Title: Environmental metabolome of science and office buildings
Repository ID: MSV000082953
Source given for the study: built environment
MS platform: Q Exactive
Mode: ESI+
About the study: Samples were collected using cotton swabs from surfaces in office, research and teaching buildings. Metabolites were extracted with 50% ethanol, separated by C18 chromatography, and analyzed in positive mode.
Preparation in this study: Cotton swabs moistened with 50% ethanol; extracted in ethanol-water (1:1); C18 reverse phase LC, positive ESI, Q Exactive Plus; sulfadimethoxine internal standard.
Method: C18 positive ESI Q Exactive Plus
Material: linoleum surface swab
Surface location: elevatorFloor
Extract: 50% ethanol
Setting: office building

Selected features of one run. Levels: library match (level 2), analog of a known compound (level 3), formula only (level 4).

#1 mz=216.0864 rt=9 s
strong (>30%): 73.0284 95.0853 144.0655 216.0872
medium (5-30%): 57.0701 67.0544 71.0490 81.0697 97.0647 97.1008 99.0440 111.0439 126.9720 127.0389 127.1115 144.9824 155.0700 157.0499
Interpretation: The ion is C9H14NO5+. (p = 0.90).
Annotated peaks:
  m/z 57.0701 C4H9+
  m/z 67.0544 C5H7+
  m/z 71.0490 C4H7O+
  m/z 73.0284 C3H5O2+
  m/z 81.0697 C6H9+
  m/z 95.0853 C7H11+
  m/z 97.0647 C6H9O+
  m/z 97.1008 C7H13+
  m/z 99.0440 C5H7O2+
  m/z 111.0439 C6H7O2+
  m/z 127.0389 C6H7O3+ (loss of C3H7NO2)
  m/z 155.0700 C8H11O3+ (loss of CH3NO2)
  m/z 157.0499 C7H9O4+ (loss of C2H5NO)
  m/z 216.0872 C9H14NO5+ (precursor)

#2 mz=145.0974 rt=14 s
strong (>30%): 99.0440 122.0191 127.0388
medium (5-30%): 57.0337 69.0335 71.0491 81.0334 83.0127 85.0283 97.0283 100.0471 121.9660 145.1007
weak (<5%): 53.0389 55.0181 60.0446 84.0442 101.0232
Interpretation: The ion is C6H13N2O2+. (p = 1.00).
Annotated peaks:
  m/z 53.0389 C4H5+ (loss of C2H8N2O2)
  m/z 57.0337 C3H5O+ (loss of C3H8N2O)
  m/z 69.0335 C4H5O+ (loss of C2H8N2O)
  m/z 71.0491 C4H7O+ (loss of C2H6N2O)
  m/z 81.0334 C5H5O+ (loss of CH8N2O)
  m/z 84.0442 C4H6NO+ (loss of C2H7NO)
  m/z 85.0283 C4H5O2+ (loss of C2H8N2)
  m/z 99.0440 C5H7O2+ (loss of CH6N2)

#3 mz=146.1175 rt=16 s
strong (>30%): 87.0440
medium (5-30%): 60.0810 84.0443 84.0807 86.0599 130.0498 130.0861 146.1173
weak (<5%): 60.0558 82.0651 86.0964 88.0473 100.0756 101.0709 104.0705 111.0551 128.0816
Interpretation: The ion is C7H16NO2+. (p = 1.00).
Annotated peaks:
  m/z 60.0810 C3H10N+ (loss of C4H6O2)
  m/z 84.0443 C4H6NO+ (loss of C3H10O)
  m/z 84.0807 C5H10N+ (loss of C2H6O2)
  m/z 86.0599 C4H8NO+ (loss of C3H8O)
  m/z 87.0440 C4H7O2+ (loss of C3H9N)
  m/z 130.0861 C6H12NO2+ (loss of CH4)
  m/z 146.1173 C7H16NO2+ (precursor)

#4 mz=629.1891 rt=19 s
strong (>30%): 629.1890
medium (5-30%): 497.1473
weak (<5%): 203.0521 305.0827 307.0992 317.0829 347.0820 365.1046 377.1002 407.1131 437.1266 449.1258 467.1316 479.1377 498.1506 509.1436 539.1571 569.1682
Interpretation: Ion C22H38NaO19+, likely [M+Na]+ of C22H38O19; structure open. Likely class: Organooxygen compounds. (p = 0.96).
Annotated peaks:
  m/z 347.0820 C10H19O13+
  m/z 365.1046 C12H22NaO11+
  m/z 437.1266 C15H26NaO13+
  m/z 449.1258 C16H26NaO13+
  m/z 497.1473 C17H30NaO15+
  m/z 539.1571 C19H32NaO16+ (loss of C3H6O3)
  m/z 569.1682 C20H34NaO17+ (loss of C2H4O2)
  m/z 629.1890 C22H38NaO19+ (precursor)

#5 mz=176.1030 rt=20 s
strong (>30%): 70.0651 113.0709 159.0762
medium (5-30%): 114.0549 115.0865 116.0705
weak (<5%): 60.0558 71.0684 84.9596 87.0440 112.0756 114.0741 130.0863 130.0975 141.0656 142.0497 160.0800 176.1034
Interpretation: Level 2: Citrulline | C6H13N3O3 | [M+H]+ | NC(=O)NCCCC(N)C(=O)O Regioisomers cannot be ruled out by MS2. Class: Organic acids and derivatives / Carboxylic acids and derivatives.
Annotated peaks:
  m/z 70.0651 C4H8N+
  m/z 113.0709 C5H9N2O+ (loss of CH5NO2)
  m/z 114.0549 C5H8NO2+ (loss of CH6N2O)
  m/z 115.0865 C5H11N2O+ (loss of CH3NO2)
  m/z 116.0705 C5H10NO2+ (piece *CCCC(N)C(=O)O)
  m/z 141.0656 C6H9N2O2+ (loss of H2O + NH3)
  m/z 159.0762 C6H11N2O3+ (loss of NH3)
  m/z 176.1034 C6H14N3O3+ (precursor)
